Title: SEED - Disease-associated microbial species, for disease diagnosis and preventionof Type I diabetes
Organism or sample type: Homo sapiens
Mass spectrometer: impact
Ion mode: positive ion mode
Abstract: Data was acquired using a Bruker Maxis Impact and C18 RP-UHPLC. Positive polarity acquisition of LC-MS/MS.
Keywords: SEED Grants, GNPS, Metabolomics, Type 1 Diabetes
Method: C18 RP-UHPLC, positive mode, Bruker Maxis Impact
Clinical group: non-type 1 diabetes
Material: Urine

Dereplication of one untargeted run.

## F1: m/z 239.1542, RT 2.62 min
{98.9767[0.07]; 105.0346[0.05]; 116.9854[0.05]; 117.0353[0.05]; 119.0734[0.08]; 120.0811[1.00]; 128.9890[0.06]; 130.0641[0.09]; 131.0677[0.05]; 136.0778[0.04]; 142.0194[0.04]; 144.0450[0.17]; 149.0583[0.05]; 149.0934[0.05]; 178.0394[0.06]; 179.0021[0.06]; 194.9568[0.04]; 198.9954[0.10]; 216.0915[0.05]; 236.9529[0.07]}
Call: The ion is C16H19N2+. (p = 0.90).
Annotated peaks: 120.0811 C8H10N+

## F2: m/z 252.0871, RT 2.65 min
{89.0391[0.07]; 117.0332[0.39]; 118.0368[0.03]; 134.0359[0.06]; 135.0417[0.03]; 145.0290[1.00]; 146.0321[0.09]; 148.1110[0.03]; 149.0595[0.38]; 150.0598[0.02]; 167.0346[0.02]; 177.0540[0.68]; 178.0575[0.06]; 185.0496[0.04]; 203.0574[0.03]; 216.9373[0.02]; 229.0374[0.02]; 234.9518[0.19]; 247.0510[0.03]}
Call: The ion is C12H14NO5+. (p = 0.99).
Annotated peaks: 89.0391 C7H5+; 117.0332 C8H5O+; 145.0290 C9H5O2+; 149.0595 C9H9O2+; 177.0540 C10H9O3+ (loss of C2H5NO2)

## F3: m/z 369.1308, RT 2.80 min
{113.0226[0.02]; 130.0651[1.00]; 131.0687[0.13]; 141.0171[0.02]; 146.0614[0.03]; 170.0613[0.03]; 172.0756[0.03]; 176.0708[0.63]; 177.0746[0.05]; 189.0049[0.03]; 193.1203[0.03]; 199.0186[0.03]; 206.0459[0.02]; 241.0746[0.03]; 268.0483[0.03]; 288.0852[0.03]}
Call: Likely formula C16H17NO8 ([M+NH4]+, ion C16H21N2O8+). (p = 0.98).
Annotated peaks: 130.0651 C9H8N+; 176.0708 C10H10NO2+
Structure candidates for C16H17NO8 [M+NH4]+, most likely first: 13% O=C(O)Cc1cn(C2OC(C(=O)O)C(O)C(O)C2O)c2ccccc12 (in silico); 5% Indolylacetylglucuronide, O=C(Cc1c[nH]c2ccccc12)OC1OC(C(=O)O)C(O)C(O)C1O; 82% something else

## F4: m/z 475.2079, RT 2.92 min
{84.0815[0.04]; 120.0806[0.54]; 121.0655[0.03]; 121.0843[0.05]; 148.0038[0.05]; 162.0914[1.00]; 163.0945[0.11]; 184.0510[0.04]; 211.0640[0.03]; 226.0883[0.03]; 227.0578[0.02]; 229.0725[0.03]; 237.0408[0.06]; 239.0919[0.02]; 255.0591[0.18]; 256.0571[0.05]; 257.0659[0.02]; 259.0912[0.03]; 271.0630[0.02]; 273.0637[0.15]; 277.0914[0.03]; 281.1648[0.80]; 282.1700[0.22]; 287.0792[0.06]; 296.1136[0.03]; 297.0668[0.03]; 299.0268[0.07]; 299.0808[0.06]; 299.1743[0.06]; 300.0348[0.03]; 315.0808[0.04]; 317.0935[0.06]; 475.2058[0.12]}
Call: Likely formula C24H30N2O8 ([M+H]+, ion C24H31N2O8+). (p = 0.91).
Annotated peaks: 120.0806 C8H10N+; 162.0914 C10H12NO+; 273.0637 C14H11NO5+•; 281.1648 C18H21N2O+; 475.2058 C24H31N2O8+ (precursor)
Structure candidates for C24H30N2O8 [M+H]+, most likely first: 20% CC(=O)Nc1ccc(CCNCC(OC2OC(C(=O)O)C(O)C(O)C2O)c2ccccc2)cc1 (in silico); 80% something else

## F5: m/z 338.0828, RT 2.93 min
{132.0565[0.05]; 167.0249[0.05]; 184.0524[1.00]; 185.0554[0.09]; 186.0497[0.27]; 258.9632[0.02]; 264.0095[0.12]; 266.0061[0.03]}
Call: Likely formula C13H20ClNO5S ([M+H]+, ion C13H21ClNO5S+). (p = 0.97).
Annotated peaks: 184.0524 C9H11ClNO+; 186.0497 C12H10S+•; 264.0095 C9H11ClNO4S+ (loss of C4H10O)

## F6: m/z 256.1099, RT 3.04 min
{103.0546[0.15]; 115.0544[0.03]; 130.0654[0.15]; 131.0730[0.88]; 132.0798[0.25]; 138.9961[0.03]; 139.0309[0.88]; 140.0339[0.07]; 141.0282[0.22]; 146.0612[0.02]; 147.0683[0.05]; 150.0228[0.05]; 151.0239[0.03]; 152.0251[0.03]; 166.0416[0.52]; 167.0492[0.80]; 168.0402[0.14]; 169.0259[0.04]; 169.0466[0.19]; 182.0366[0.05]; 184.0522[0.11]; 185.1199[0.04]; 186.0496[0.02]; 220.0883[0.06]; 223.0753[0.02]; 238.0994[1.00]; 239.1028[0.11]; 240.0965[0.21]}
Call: Tentative: Radafaxine (C13H18ClNO2, [M+H]+), CC1NC(C)(C)COC1(O)c1cccc(Cl)c1, or a close isomer.
Annotated peaks: 103.0546 C8H7+; 115.0544 C9H7+; 130.0654 C9H8N+; 131.0730 C9H9N+•; 139.0309 C8H8Cl+; 166.0416 C9H9ClN+ (loss of C4H10O2); 167.0492 C9H10ClN+•; 182.0366 C9H9ClNO+ (loss of C4H10O); 184.0522 C9H11ClNO+ (loss of C4H8O); 220.0883 C13H15ClN+ (loss of 2 H2O); 238.0994 C13H17ClNO+ (loss of H2O)

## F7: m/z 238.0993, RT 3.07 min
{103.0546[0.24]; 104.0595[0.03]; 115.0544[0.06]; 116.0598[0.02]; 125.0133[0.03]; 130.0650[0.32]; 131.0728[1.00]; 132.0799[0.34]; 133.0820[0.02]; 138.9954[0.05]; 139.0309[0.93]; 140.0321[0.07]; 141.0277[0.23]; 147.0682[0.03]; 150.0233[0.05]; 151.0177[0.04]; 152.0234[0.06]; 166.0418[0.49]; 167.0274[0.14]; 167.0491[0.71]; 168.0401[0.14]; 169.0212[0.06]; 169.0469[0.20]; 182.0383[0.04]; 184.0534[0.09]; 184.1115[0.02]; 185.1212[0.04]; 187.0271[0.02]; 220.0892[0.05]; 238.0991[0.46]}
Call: The ion is C13H17ClNO+. (p = 1.00) May be an in-source fragment of F6.
Annotated peaks: 103.0546 C8H7+; 115.0544 C9H7+; 130.0650 C9H8N+; 131.0728 C9H9N+•; 132.0799 C9H10N+; 138.9954 C7H4ClO+ (loss of C6H13N); 139.0309 C8H8Cl+ (loss of C5H9NO); 166.0418 C9H9ClN+ (loss of C4H8O); 167.0491 C9H10ClN+•; 184.0534 C9H11ClNO+ (loss of C4H6); 220.0892 C13H15ClN+ (loss of H2O); 238.0991 C13H17ClNO+ (precursor)

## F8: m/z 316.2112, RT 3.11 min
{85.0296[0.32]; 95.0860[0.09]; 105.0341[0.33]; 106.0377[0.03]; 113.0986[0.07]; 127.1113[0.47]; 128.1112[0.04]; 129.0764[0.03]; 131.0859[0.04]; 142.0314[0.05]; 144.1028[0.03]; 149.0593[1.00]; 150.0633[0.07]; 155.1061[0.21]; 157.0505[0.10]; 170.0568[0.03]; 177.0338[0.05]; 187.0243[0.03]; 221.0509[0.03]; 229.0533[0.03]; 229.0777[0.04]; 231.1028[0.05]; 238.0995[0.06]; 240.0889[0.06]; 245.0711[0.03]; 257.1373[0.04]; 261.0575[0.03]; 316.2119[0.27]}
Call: The ion is C16H30NO5+. (p = 0.99).
Annotated peaks: 95.0860 C7H11+; 105.0341 C7H5O+; 127.1113 C8H15O+; 149.0593 C9H9O2+; 155.1061 C9H15O2+; 157.0505 C7H9O4+; 316.2119 C16H30NO5+ (precursor)

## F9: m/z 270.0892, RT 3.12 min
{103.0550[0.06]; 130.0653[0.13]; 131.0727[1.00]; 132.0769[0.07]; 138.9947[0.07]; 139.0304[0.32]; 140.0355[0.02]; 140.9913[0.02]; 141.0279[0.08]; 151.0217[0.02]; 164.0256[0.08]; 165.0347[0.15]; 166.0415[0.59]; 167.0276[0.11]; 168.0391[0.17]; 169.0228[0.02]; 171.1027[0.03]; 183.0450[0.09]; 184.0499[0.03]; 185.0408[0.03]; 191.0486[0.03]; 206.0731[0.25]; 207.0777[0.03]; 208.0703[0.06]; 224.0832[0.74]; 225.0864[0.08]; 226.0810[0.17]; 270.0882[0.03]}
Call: Likely formula C13H16ClNO3 ([M+H]+, ion C13H17ClNO3+). (p = 0.99).
Annotated peaks: 103.0550 C8H7+; 130.0653 C9H8N+; 131.0727 C9H9N+•; 138.9947 C7H4ClO+; 139.0304 C8H8Cl+; 164.0256 C9H7ClN+; 165.0347 C9H8ClN+•; 166.0415 C9H9ClN+; 206.0731 C12H13ClN+ (loss of CH2O2 + H2O); 224.0832 C12H15ClNO+ (loss of CH2O2); 270.0882 C13H17ClNO3+ (precursor)
Structure candidates for C13H16ClNO3 [M+H]+, most likely first: 9% 2-[[1-(4-chlorophenyl)-1-oxopropan-2-yl]amino]butanoic acid, CCC(NC(C)C(=O)c1ccc(Cl)cc1)C(=O)O; 5% CC(NC(C)(C)C(=O)O)C(=O)c1ccc(Cl)cc1 (in silico); 5% CC(NC(C)(C)C(=O)O)C(=O)c1cccc(Cl)c1 (in silico); 81% something else

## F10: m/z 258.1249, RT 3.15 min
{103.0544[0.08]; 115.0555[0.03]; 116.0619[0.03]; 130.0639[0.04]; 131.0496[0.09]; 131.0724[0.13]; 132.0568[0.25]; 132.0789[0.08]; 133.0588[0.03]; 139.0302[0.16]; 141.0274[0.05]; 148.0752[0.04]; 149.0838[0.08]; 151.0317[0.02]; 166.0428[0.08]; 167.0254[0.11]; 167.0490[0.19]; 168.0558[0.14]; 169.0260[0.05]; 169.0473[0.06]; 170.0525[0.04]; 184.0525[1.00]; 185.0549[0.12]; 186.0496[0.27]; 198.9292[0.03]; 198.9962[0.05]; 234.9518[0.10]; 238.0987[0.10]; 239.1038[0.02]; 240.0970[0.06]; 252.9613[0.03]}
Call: Likely formula C13H20ClNO2 ([M+H]+, ion C13H21ClNO2+). (p = 0.94).
Annotated peaks: 103.0544 C8H7+; 131.0496 C9H7O+; 131.0724 C9H9N+•; 132.0568 C6H11ClN+; 139.0302 C8H8Cl+; 167.0490 C9H10ClN+•; 184.0525 C9H11ClNO+ (loss of C4H10O)
Structure candidates for C13H20ClNO2 [M+H]+, most likely first: 10% CC(NC(C)(C)C)C(O)c1ccc(O)c(Cl)c1; 90% something else

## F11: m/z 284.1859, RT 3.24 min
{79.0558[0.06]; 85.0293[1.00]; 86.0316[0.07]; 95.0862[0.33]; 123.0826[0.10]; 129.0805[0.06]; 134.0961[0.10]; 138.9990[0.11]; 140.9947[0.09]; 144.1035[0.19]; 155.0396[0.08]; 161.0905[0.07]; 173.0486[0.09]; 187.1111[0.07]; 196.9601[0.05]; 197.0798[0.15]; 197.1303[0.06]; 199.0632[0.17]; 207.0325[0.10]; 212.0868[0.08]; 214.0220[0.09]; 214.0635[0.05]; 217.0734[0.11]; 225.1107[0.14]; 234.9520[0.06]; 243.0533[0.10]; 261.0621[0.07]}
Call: The ion is C15H26NO4+. (p = 0.97).
Annotated peaks: 85.0293 C4H5O2+; 95.0862 C7H11+; 134.0961 C9H12N+; 187.1111 C13H15O+ (loss of C2H11NO3)

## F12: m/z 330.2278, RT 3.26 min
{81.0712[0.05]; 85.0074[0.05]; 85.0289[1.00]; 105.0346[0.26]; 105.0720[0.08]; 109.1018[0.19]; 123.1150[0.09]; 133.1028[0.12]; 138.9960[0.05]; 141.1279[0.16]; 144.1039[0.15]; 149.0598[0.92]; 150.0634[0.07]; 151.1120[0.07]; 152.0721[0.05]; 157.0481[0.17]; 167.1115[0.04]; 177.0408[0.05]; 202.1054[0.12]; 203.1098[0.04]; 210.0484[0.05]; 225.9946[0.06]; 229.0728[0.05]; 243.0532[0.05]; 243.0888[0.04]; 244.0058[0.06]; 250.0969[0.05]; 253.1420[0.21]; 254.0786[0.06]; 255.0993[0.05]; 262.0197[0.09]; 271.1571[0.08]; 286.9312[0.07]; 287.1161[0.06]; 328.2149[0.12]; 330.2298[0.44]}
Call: The ion is C17H32NO5+. (p = 0.99).
Annotated peaks: 85.0289 C4H5O2+; 109.1018 C8H13+; 141.1279 C9H17O+; 149.0598 C9H9O2+; 151.1120 C10H15O+; 330.2298 C17H32NO5+ (precursor)

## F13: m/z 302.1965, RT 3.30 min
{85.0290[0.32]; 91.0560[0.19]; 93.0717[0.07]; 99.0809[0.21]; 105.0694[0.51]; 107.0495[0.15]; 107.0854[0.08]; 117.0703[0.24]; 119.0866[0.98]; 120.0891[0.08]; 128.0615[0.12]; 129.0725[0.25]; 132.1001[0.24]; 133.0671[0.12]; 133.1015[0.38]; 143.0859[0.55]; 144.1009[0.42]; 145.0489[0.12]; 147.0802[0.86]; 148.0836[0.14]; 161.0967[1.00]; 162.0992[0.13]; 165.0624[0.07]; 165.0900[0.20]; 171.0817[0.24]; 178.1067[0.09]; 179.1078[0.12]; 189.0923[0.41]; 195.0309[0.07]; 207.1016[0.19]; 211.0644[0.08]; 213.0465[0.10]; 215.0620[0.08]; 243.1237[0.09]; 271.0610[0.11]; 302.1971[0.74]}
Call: The ion is C15H28NO5+. (p = 0.99).
Annotated peaks: 85.0290 C4H5O2+; 99.0809 C6H11O+; 105.0694 C8H9+; 107.0495 C7H7O+; 107.0854 C8H11+; 117.0703 C9H9+; 119.0866 C9H11+; 128.0615 C10H8+•; 133.1015 C10H13+; 143.0859 C11H11+; 145.0489 C6H9O4+; 147.0802 C10H11O+; 161.0967 C11H13O+; 178.1067 C7H16NO4+; 207.1016 C12H15O3+ (loss of C3H13NO2); 243.1237 C12H19O5+ (loss of C3H9N); 302.1971 C15H28NO5+ (precursor)

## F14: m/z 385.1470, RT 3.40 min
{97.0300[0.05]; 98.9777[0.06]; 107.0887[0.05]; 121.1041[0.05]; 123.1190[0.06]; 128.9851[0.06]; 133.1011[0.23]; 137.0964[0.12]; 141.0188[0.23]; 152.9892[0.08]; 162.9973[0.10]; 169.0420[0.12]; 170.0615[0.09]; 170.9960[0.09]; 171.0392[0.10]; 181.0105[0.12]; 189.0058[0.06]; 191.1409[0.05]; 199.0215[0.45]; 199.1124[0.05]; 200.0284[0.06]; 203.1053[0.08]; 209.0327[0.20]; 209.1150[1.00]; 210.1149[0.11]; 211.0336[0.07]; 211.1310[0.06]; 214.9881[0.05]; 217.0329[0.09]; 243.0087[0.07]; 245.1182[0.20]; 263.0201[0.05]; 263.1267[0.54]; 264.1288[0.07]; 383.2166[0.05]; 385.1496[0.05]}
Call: The ion is C16H26NaO9+. (p = 0.95).
Annotated peaks: 133.1011 C10H13+; 137.0964 C9H13O+; 141.0188 C6H5O4+; 181.0105 C6H6NaO5+; 191.1409 C11H20NaO+; 199.0215 C6H8NaO6+; 199.1124 C14H15O+; 203.1053 C11H16NaO2+; 209.1150 C10H18NaO3+; 211.1310 C10H20NaO3+; 217.0329 C6H10NaO7+; 245.1182 C15H17O3+; 385.1496 C16H26NaO9+ (precursor)

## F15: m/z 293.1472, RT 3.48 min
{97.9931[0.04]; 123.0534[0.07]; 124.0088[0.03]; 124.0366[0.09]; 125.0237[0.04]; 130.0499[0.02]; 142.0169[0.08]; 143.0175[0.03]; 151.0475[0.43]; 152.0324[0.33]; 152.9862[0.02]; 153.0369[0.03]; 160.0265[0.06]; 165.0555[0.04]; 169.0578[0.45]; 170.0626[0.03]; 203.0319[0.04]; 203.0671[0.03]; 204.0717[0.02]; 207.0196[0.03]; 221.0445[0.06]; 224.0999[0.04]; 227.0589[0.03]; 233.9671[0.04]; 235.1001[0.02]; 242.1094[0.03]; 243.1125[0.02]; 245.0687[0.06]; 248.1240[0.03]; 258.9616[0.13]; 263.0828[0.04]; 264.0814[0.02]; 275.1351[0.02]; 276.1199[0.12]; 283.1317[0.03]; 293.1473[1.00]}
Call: Likely formula C13H22N2O4 ([M+Na]+, ion C13H22N2NaO4+). Class: Carboxylic acids and derivatives. (p = 0.98).
Annotated peaks: 123.0534 C4H8N2NaO+; 124.0366 C4H7NNaO2+; 125.0237 C6H5O3+; 130.0499 C5H8NO3+; 151.0475 C5H8N2NaO2+; 152.0324 C5H7NNaO3+; 165.0555 C9H9O3+; 169.0578 C5H10N2NaO3+; 203.0671 C10H12NaO3+ (loss of C3H10N2O); 276.1199 C13H19NNaO4+ (loss of NH3); 293.1473 C13H22N2NaO4+ (precursor)

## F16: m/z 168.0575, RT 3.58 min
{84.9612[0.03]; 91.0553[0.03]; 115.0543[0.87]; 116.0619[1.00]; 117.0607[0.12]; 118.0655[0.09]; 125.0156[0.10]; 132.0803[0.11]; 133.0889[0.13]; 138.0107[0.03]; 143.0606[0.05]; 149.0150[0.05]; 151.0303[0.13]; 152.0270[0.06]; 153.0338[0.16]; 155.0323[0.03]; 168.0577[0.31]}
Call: The ion is C9H11ClN+. Class: Benzene and substituted derivatives. May be an in-source fragment. (p = 1.00).
Annotated peaks: 116.0619 C9H8+•; 125.0156 C7H6Cl+ (loss of C2H5N); 132.0803 C9H10N+ (loss of HCl); 151.0303 C9H8Cl+ (loss of NH3); 152.0270 C8H7ClN+ (loss of CH4); 153.0338 C8H8ClN+•; 168.0577 C9H11ClN+ (precursor)

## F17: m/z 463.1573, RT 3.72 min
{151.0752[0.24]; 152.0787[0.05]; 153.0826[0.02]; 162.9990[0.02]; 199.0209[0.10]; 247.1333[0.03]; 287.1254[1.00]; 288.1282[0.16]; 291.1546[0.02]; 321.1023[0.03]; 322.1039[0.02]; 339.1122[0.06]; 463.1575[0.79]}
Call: Likely formula C21H28O10 ([M+Na]+, ion C21H28NaO10+). (p = 0.94).
Annotated peaks: 151.0752 C9H11O2+; 199.0209 C6H8NaO6+; 287.1254 C15H20NaO4+; 463.1575 C21H28NaO10+ (precursor)
Structure candidates for C21H28O10 [M+Na]+, most likely first: 44% gamma-CEHC glucuronide, Cc1c(OC2OC(C(=O)O)C(O)C(O)C2O)cc2c(c1C)OC(C)(CCC(=O)O)CC2; 56% something else

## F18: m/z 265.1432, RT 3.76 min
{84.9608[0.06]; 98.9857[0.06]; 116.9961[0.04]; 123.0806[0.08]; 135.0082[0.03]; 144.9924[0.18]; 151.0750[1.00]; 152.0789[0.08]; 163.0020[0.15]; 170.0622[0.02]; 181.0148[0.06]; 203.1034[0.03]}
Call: Likely formula C15H20O4 ([M+H]+, ion C15H21O4+). (p = 0.95).
Annotated peaks: 123.0806 C8H11O+; 151.0750 C9H11O2+
Structure candidates for C15H20O4 [M+H]+, most likely first: 30% Gamma-CEHC, Cc1c(O)cc2c(c1C)OC(C)(CCC(=O)O)CC2; 12% Cc1cc(O)c(C)c2c1OC(C)(CCC(=O)O)CC2; 5% Cc1cc2c(c(C)c1O)CC(CC(=O)O)C(C)(C)O2; 3% Cc1cc2c(c(C)c1O)CCC(C)(CCC(=O)O)O2; 50% something else
